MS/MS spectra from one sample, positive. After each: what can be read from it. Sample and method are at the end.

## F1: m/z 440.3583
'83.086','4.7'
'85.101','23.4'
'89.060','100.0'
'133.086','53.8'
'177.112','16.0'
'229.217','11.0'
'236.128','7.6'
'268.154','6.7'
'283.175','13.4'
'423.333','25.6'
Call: Ion C22H50NO7+, likely [M+NH4]+ of C22H46O7; structure open. Likely class: Organooxygen compounds. Observed at 621 s.
Candidates for C22H46O7 [M+NH4]+, with the chance of each: CCCCCCCCCCOCCOCCOCCOCCOCCOCCO (45%) | CC(C)CCCCCCCOCCOCCOCCOCCOCCOCCO (6%) | something else (49%)
Peak formulas, by exact mass: 83.086 C6H11+ | 85.101 C6H13+ | 89.060 C4H9O2+ | 133.086 C6H13O3+ | 177.112 C8H17O4+ | 229.217 C14H29O2+ | 283.175 C12H27O7+ | 423.333 C22H47O7+

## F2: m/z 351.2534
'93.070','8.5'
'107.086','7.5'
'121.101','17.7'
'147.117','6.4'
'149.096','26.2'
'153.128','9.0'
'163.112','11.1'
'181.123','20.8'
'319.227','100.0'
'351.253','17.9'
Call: Ion C21H35O4+, likely [M+H]+ of C21H34O4; structure open. Observed at 636 s.
Peak formulas, by exact mass: 93.070 C7H9+ | 107.086 C8H11+ | 121.101 C9H13+ | 147.117 C11H15+ | 149.096 C10H13O+ | 153.128 C10H17O+ | 163.112 C11H15O+ | 181.123 C11H17O2+ | 319.227 C20H31O3+ | 351.253 precursor

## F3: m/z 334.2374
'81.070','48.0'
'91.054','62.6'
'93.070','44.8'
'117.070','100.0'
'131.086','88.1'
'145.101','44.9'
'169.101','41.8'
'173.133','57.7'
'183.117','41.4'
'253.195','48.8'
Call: Ion formula C20H32NO3+; adduct and structure open. Observed at 618 s.
Peak formulas, by exact mass: 81.070 C6H9+ | 91.054 C7H7+ | 93.070 C7H9+ | 117.070 C9H9+ | 131.086 C10H11+ | 145.101 C11H13+ | 169.101 C13H13+ | 173.133 C13H17+ | 183.117 C14H15+ | 253.195 C19H25+

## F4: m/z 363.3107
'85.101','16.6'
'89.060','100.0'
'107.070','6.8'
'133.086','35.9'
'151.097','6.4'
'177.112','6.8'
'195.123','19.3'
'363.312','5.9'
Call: Ion formula C20H43O5+; adduct and structure open. Likely class: Organooxygen compounds. Observed at 655 s.
Peak formulas, by exact mass: 85.101 C6H13+ | 107.070 C4H11O3+ | 151.097 C6H15O4+ | 195.123 C8H19O5+ | 363.312 precursor

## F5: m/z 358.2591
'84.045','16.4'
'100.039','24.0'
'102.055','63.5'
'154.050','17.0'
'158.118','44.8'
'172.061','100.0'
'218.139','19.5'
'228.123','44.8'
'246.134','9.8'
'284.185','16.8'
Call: Ion C19H36NO5+, likely [M+H]+ of C19H35NO5; structure open. Observed at 633 s.
Peak formulas, by exact mass: 84.045 C4H6NO+ | 100.039 C4H6NO2+ | 102.055 C4H8NO2+ | 154.050 C7H8NO3+ | 158.118 C8H16NO2+ | 172.061 C7H10NO4+ | 218.139 C10H20NO4+ | 228.123 C11H18NO4+ | 246.134 C11H20NO5+ | 284.185 C15H26NO4+

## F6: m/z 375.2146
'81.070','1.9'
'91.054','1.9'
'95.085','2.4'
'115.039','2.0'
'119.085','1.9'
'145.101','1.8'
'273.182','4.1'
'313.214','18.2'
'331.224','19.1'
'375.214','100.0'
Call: Ion C20H32NaO5+, likely [M+Na]+ of C20H32O5; structure open. Observed at 592 s.
Candidates for C20H32O5 [M+Na]+, with the chance of each: Neorustmicin D, CCC1OC(=O)C(C)C(O)C(=O)CC(C)=CC(C)C(O)C(C)=CC1C (15%) | Narbonolide, CCC1OC(=O)C(C)C(=O)C(C)C(O)C(C)CC(C)C(=O)C=CC1C (8%) | Neorustmicin C, CCC1OC(=O)C(C)C(O)C(C)=CC(=O)CC(C)C(O)C(C)=CC1C (7%) | something else (70%)
Peak formulas, by exact mass: 81.070 C6H9+ | 91.054 C7H7+ | 95.085 C7H11+ | 115.039 C5H7O3+ | 119.085 C9H11+ | 145.101 C11H13+ | 273.182 C16H26NaO2+ | 313.214 C19H30NaO2+ | 331.224 C19H32NaO3+ | 375.214 precursor

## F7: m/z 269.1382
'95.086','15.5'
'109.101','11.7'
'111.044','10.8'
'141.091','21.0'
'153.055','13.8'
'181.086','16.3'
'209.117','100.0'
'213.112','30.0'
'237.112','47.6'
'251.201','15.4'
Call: Ion C14H21O5+, likely [M+H]+ of C14H20O5; structure open. Observed at 607 s.
Peak formulas, by exact mass: 95.086 C7H11+ | 109.101 C8H13+ | 111.044 C6H7O2+ | 141.091 C8H13O2+ | 153.055 C8H9O3+ | 181.086 C10H13O3+ | 209.117 C12H17O3+ | 213.112 C11H17O4+ | 237.112 C13H17O4+

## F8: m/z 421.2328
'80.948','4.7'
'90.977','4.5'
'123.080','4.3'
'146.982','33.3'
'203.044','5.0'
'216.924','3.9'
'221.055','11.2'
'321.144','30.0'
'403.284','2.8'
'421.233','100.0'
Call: Ion C18H39NaO7P+, likely [M+Na]+ of C18H39O7P; structure open. Likely class: Organic phosphoric acids and derivatives. Observed at 627 s.
Candidates for C18H39O7P [M+Na]+, with the chance of each: Tri(butoxyethyl)phosphate, CCCCOCCOP(=O)(OCCOCCCC)OCCOCCCC (16%) | something else (84%)
Peak formulas, by exact mass: 123.080 C8H11O+ | 146.982 C2H5NaO4P+ | 203.044 C6H13NaO4P+ | 221.055 C6H15NaO5P+ | 321.144 C12H27NaO6P+ | 421.233 precursor

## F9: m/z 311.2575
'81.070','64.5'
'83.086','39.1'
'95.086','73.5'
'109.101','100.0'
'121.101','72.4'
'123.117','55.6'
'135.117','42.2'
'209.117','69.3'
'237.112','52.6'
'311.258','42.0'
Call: Level 3: related to FA 20:2, with +O -CH2 (+1.9793 Da). (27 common, 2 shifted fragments) That gives C19H34O3 ([M+H]+). The link is tentative. Observed at 615 s.
Peak formulas, by exact mass: 81.070 C6H9+ | 83.086 C6H11+ | 95.086 C7H11+ | 109.101 C8H13+ | 121.101 C9H13+ | 123.117 C9H15+ | 135.117 C10H15+ | 311.258 precursor

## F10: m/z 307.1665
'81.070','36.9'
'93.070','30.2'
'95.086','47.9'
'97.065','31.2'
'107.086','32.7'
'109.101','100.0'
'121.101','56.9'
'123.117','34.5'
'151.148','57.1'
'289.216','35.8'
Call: Ion formula C19H24NaO2+; adduct and structure open. Another ion of the same compound would help confirm this. Observed at 605 s.
Peak formulas, by exact mass: 81.070 C6H9+ | 93.070 C7H9+ | 95.086 C7H11+ | 97.065 C6H9O+ | 107.086 C8H11+ | 109.101 C8H13+ | 121.101 C9H13+ | 123.117 C9H15+ | 151.148 C11H19+

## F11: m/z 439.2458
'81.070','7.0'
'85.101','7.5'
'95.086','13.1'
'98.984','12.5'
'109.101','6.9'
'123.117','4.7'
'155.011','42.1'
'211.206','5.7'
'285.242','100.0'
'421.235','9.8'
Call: Ion formula C20H40O8P+; adduct and structure open. Likely class: Glycerophospholipids. Observed at 589 s.
Peak formulas, by exact mass: 81.070 C6H9+ | 85.101 C6H13+ | 95.086 C7H11+ | 98.984 H4O4P+ | 109.101 C8H13+ | 123.117 C9H15+ | 155.011 C3H8O5P+ | 211.206 C14H27O+ | 285.242 C17H33O3+ | 421.235 C20H38O7P+

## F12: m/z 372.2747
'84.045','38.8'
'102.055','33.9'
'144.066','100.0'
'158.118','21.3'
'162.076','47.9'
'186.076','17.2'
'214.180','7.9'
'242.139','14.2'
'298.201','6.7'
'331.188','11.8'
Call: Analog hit: a known compound | CCCCCCCCCCCCCC(=O)NC(CCC(=O)O)C(=O)O | [M+H]+ | delta +14.0157 | +CH2. (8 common, 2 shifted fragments) So [M+H]+ of C20H37NO5. The link is tentative. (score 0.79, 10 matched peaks). Observed at 635 s.
Peak formulas, by exact mass: 84.045 C4H6NO+ | 102.055 C4H8NO2+ | 144.066 C6H10NO3+ | 162.076 C6H12NO4+

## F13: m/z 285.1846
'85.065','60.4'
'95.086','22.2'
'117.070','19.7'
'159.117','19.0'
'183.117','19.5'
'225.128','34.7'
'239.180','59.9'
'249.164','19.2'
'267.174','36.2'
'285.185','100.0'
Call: Ion formula C19H25O2+; adduct and structure open. Observed at 603 s.
Peak formulas, by exact mass: 85.065 C5H9O+ | 95.086 C7H11+ | 117.070 C9H9+ | 159.117 C12H15+ | 183.117 C14H15+ | 225.128 C16H17O+ | 239.180 C18H23+ | 249.164 C19H21+ | 267.174 C19H23O+ | 285.185 precursor

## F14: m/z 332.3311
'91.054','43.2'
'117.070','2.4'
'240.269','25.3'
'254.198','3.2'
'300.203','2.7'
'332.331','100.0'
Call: [M]+ of C23H42N: Benzyl-dimethyl-tetradecylammonium, CCCCCCCCCCCCCC[N+](C)(C)Cc1ccccc1, or an isomer much like it. Observed at 638 s.
Candidates for C23H42N [M]+, with the chance of each: Benzyl-dimethyl-tetradecylammonium, CCCCCCCCCCCCCC[N+](C)(C)Cc1ccccc1 (94%) | something else (6%)
Peak formulas, by exact mass: 91.054 C7H7+ | 117.070 C9H9+ | 240.269 C16H34N+ | 332.331 precursor

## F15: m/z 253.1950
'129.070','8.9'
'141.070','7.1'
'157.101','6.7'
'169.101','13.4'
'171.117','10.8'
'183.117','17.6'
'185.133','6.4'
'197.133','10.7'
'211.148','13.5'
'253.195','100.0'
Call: Ion formula C19H25+; adduct and structure open. Observed at 617 s.
Peak formulas, by exact mass: 129.070 C10H9+ | 141.070 C11H9+ | 157.101 C12H13+ | 169.101 C13H13+ | 171.117 C13H15+ | 183.117 C14H15+ | 185.133 C14H17+ | 197.133 C15H17+ | 211.148 C16H19+ | 253.195 precursor

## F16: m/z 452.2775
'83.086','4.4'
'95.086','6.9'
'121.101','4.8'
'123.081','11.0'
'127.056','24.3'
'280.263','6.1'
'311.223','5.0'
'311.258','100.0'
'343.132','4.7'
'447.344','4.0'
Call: LPE 16:1, C21H42NO7P, [M+H]+; lysophosphatidylethanolamine by its class-specific fragments. Observed at 590 s.
Peak formulas, by exact mass: 83.086 C6H11+ | 95.086 C7H11+ | 121.101 C9H13+ | 123.081 C8H11O+ | 280.263 C18H34NO+ | 311.223 C18H31O4+ | 311.258 C19H35O3+

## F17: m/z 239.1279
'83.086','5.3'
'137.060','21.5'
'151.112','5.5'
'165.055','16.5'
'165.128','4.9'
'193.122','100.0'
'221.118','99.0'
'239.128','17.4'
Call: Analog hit: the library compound | CC(C(=O)O)=C1CCC2(C)CCC(O)C(C)C2C1=O | [M+H]+ | delta -28.0313 | -C2H4. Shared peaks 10, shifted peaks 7. Likely C13H18O4, observed as [M+H]+. The link is tentative. Observed at 594 s.
Peak formulas, by exact mass: 83.086 C6H11+ | 165.128 C11H17O+ | 193.122 C12H17O2+ | 221.118 C13H17O3+ | 239.128 precursor

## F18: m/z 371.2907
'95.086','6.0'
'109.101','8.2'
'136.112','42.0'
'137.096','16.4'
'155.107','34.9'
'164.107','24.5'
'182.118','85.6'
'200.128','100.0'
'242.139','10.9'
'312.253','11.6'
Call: Ion formula C20H39N2O4+; adduct and structure open. Observed at 649 s.
Peak formulas, by exact mass: 95.086 C7H11+ | 109.101 C8H13+ | 136.112 C9H14N+ | 137.096 C9H13O+ | 155.107 C9H15O2+ | 164.107 C10H14NO+ | 182.118 C10H16NO2+ | 200.128 C10H18NO3+ | 242.139 C12H20NO4+ | 312.253 C18H34NO3+

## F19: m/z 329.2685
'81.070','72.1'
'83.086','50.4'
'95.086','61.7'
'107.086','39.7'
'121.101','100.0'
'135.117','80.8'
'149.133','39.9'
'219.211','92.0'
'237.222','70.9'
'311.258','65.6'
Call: Ion C19H37O4+, likely [M+H]+ of C19H36O4; structure open. Observed at 613 s.
Peak formulas, by exact mass: 81.070 C6H9+ | 83.086 C6H11+ | 95.086 C7H11+ | 107.086 C8H11+ | 121.101 C9H13+ | 135.117 C10H15+ | 149.133 C11H17+ | 219.211 C16H27+ | 237.222 C16H29O+ | 311.258 C19H35O3+

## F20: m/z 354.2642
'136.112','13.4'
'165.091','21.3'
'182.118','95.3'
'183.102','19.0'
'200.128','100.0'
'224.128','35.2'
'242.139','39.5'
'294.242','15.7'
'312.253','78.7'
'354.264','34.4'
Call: Ion formula C20H36NO4+; adduct and structure open. Observed at 620 s.
Peak formulas, by exact mass: 136.112 C9H14N+ | 165.091 C10H13O2+ | 182.118 C10H16NO2+ | 183.102 C10H15O3+ | 200.128 C10H18NO3+ | 224.128 C12H18NO3+ | 242.139 C12H20NO4+ | 294.242 C18H32NO2+ | 312.253 C18H34NO3+ | 354.264 precursor

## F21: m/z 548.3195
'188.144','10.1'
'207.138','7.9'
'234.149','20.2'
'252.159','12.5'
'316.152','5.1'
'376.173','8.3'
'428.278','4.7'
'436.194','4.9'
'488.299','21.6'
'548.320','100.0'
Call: Ion C28H47NNaO8+, likely [M+Na]+ of C28H47NO8; structure open. Observed at 645 s.
Peak formulas, by exact mass: 188.144 C13H18N+ | 207.138 C13H19O2+ | 234.149 C14H20NO2+ | 252.159 C14H22NO3+ | 316.152 C16H23NNaO4+ | 376.173 C18H27NNaO6+ | 428.278 C24H39NNaO4+ | 436.194 C20H31NNaO8+ | 488.299 C26H43NNaO6+ | 548.320 precursor

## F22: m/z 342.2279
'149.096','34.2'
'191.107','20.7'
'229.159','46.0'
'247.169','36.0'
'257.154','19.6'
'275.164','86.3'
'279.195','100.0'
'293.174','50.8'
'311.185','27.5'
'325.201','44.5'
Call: Ion formula C18H32NO5+; adduct and structure open. Observed at 600 s.
Peak formulas, by exact mass: 149.096 C10H13O+ | 229.159 C16H21O+ | 247.169 C16H23O2+ | 257.154 C17H21O2+ | 275.164 C17H23O3+ | 279.195 C17H27O3+ | 293.174 C17H25O4+ | 311.185 C17H27O5+ | 325.201 C18H29O5+

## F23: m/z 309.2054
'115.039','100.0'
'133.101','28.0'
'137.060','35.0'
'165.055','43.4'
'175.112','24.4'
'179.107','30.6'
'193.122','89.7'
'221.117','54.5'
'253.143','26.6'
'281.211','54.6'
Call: Ion formula C18H29O4+; adduct and structure open. Observed at 616 s.
Peak formulas, by exact mass: 115.039 C5H7O3+ | 133.101 C10H13+ | 137.060 C8H9O2+ | 165.055 C9H9O3+ | 175.112 C12H15O+ | 179.107 C11H15O2+ | 193.122 C12H17O2+ | 221.117 C13H17O3+ | 253.143 C14H21O4+ | 281.211 C17H29O3+

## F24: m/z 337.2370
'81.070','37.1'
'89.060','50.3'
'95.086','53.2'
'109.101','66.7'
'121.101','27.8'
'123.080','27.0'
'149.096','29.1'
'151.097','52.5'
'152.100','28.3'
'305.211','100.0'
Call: Ion C20H33O4+, likely [M+H]+ of C20H32O4; structure open. Observed at 651 s.
Peak formulas, by exact mass: 81.070 C6H9+ | 95.086 C7H11+ | 109.101 C8H13+ | 121.101 C9H13+ | 123.080 C8H11O+ | 149.096 C10H13O+ | 151.097 C6H15O4+ | 305.211 C19H29O3+

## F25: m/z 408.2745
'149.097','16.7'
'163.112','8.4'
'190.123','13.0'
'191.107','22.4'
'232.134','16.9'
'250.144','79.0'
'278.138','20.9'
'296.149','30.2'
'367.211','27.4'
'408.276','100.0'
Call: Ion formula C23H38NO5+; adduct and structure open. Likely class: Carboxylic acids and derivatives. Observed at 631 s.
Peak formulas, by exact mass: 149.097 C10H13O+ | 163.112 C11H15O+ | 190.123 C12H16NO+ | 191.107 C12H15O2+ | 232.134 C14H18NO2+ | 250.144 C14H20NO3+ | 278.138 C15H20NO4+ | 296.149 C15H22NO5+ | 408.276 precursor

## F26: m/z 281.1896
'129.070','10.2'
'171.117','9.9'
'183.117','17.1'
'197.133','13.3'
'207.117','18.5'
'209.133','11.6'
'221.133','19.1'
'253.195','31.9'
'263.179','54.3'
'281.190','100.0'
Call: Ion formula C20H25O+; adduct and structure open. Observed at 618 s.
Peak formulas, by exact mass: 129.070 C10H9+ | 171.117 C13H15+ | 183.117 C14H15+ | 197.133 C15H17+ | 207.117 C16H15+ | 209.133 C16H17+ | 221.133 C17H17+ | 253.195 C19H25+ | 263.179 C20H23+ | 281.190 precursor

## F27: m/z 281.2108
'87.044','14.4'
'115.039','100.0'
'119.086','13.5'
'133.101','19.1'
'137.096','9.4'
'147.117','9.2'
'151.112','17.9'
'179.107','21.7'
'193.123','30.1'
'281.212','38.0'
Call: Ion formula C17H29O3+; adduct and structure open. Observed at 592 s.
Peak formulas, by exact mass: 87.044 C4H7O2+ | 115.039 C5H7O3+ | 119.086 C9H11+ | 133.101 C10H13+ | 137.096 C9H13O+ | 147.117 C11H15+ | 151.112 C10H15O+ | 179.107 C11H15O2+ | 193.123 C12H17O2+ | 281.212 precursor

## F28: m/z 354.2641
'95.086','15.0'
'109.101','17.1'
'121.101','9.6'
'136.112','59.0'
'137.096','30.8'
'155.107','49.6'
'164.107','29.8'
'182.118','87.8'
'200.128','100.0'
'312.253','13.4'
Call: Ion formula C20H36NO4+; adduct and structure open. Observed at 648 s.
Peak formulas, by exact mass: 95.086 C7H11+ | 109.101 C8H13+ | 121.101 C9H13+ | 136.112 C9H14N+ | 137.096 C9H13O+ | 155.107 C9H15O2+ | 164.107 C10H14NO+ | 182.118 C10H16NO2+ | 200.128 C10H18NO3+ | 312.253 C18H34NO3+

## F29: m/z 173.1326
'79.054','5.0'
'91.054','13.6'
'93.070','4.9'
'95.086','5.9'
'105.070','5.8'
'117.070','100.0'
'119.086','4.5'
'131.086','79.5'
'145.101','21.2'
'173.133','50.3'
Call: Ion formula C13H17+; adduct and structure open. Observed at 618 s.
Peak formulas, by exact mass: 79.054 C6H7+ | 91.054 C7H7+ | 93.070 C7H9+ | 95.086 C7H11+ | 105.070 C8H9+ | 117.070 C9H9+ | 119.086 C9H11+ | 131.086 C10H11+ | 145.101 C11H13+ | 173.133 precursor

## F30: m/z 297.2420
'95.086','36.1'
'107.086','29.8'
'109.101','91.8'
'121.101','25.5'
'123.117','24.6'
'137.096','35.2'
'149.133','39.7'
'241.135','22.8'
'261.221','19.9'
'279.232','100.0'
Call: Ion formula C18H33O3+; adduct and structure open. Observed at 615 s.
Peak formulas, by exact mass: 95.086 C7H11+ | 107.086 C8H11+ | 109.101 C8H13+ | 121.101 C9H13+ | 123.117 C9H15+ | 137.096 C9H13O+ | 149.133 C11H17+ | 261.221 C18H29O+ | 279.232 C18H31O2+

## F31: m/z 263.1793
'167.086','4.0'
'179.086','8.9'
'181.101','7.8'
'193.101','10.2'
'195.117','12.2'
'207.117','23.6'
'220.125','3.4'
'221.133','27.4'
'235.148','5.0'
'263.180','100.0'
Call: Ion formula probably C20H23+. Co-elutes with F26, which gives this ion as a fragment: possibly formed in the source. Observed at 618 s.
Peak formulas, by exact mass: 167.086 C13H11+ | 179.086 C14H11+ | 181.101 C14H13+ | 193.101 C15H13+ | 195.117 C15H15+ | 207.117 C16H15+ | 220.125 C17H16+• | 221.133 C17H17+ | 235.148 C18H19+ | 263.180 precursor

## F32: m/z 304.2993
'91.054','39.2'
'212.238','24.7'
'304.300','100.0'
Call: Ion formula C21H38N+; adduct and structure open. Observed at 607 s.
Peak formulas, by exact mass: 91.054 C7H7+ | 212.238 C14H30N+ | 304.300 precursor

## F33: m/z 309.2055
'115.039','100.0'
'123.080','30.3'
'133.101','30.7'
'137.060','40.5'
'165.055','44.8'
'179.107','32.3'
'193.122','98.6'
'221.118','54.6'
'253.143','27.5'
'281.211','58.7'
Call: Ion formula C18H29O4+; adduct and structure open. Observed at 590 s.
Peak formulas, by exact mass: 115.039 C5H7O3+ | 123.080 C8H11O+ | 133.101 C10H13+ | 137.060 C8H9O2+ | 165.055 C9H9O3+ | 179.107 C11H15O2+ | 193.122 C12H17O2+ | 221.118 C13H17O3+ | 253.143 C14H21O4+ | 281.211 C17H29O3+

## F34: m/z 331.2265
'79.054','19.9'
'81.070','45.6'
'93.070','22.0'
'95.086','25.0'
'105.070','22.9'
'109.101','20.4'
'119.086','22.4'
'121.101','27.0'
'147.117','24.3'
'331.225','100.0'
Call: Ion formula C21H31O3+; adduct and structure open. Observed at 612 s.
Peak formulas, by exact mass: 79.054 C6H7+ | 81.070 C6H9+ | 93.070 C7H9+ | 95.086 C7H11+ | 105.070 C8H9+ | 109.101 C8H13+ | 119.086 C9H11+ | 121.101 C9H13+ | 147.117 C11H15+ | 331.225 precursor

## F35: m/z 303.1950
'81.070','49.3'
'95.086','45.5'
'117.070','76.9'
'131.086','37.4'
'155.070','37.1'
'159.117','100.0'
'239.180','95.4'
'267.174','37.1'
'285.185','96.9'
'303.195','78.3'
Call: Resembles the [M+H-H2O]+ spectrum of Gitoxigenin (CC12CCC(O)CC1CCC1C2CCC2(C)C(C3=CC(=O)OC3)C(O)CC12O, m/z 373.2373); the precursor differs by -C4H6O. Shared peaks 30, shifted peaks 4. That gives C19H27O3+. The formula is firmer than the structure. Observed at 603 s.
Peak formulas, by exact mass: 81.070 C6H9+ | 95.086 C7H11+ | 117.070 C9H9+ | 131.086 C10H11+ | 159.117 C12H15+ | 239.180 C18H23+ | 267.174 C19H23O+ | 285.185 C19H25O2+ | 303.195 precursor

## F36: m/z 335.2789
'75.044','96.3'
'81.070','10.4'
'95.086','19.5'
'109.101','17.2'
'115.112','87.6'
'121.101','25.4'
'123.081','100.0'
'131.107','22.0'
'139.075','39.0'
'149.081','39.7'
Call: Ion C18H39O5+, likely [M+H]+ of C18H38O5; structure open. Observed at 645 s.
Peak formulas, by exact mass: 75.044 C3H7O2+ | 81.070 C6H9+ | 95.086 C7H11+ | 109.101 C8H13+ | 115.112 C7H15O+ | 121.101 C9H13+ | 123.081 C8H11O+ | 131.107 C7H15O2+ | 139.075 C8H11O2+ | 149.081 C6H13O4+

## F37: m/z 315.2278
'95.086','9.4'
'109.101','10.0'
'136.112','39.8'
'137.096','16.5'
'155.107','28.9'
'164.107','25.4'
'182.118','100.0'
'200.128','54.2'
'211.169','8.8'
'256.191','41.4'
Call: Ion formula C16H31N2O4+; adduct and structure open. Observed at 598 s.
Peak formulas, by exact mass: 95.086 C7H11+ | 109.101 C8H13+ | 136.112 C9H14N+ | 137.096 C9H13O+ | 155.107 C9H15O2+ | 164.107 C10H14NO+ | 182.118 C10H16NO2+ | 200.128 C10H18NO3+ | 211.169 C13H23O2+ | 256.191 C14H26NO3+

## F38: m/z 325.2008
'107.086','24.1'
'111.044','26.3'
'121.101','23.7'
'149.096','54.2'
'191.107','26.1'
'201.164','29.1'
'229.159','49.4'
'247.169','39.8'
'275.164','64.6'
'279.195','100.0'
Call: Ion formula C18H29O5+; adduct and structure open. Observed at 601 s.
Peak formulas, by exact mass: 107.086 C8H11+ | 111.044 C6H7O2+ | 121.101 C9H13+ | 149.096 C10H13O+ | 191.107 C12H15O2+ | 201.164 C15H21+ | 229.159 C16H21O+ | 247.169 C16H23O2+ | 275.164 C17H23O3+ | 279.195 C17H27O3+

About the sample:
Sample origin: Pseudo-nitzschia multiseries
Acquired on: Q-Exactive
Run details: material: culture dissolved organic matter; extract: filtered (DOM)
Project: Pseudonitzschia Metabolomes
Keywords: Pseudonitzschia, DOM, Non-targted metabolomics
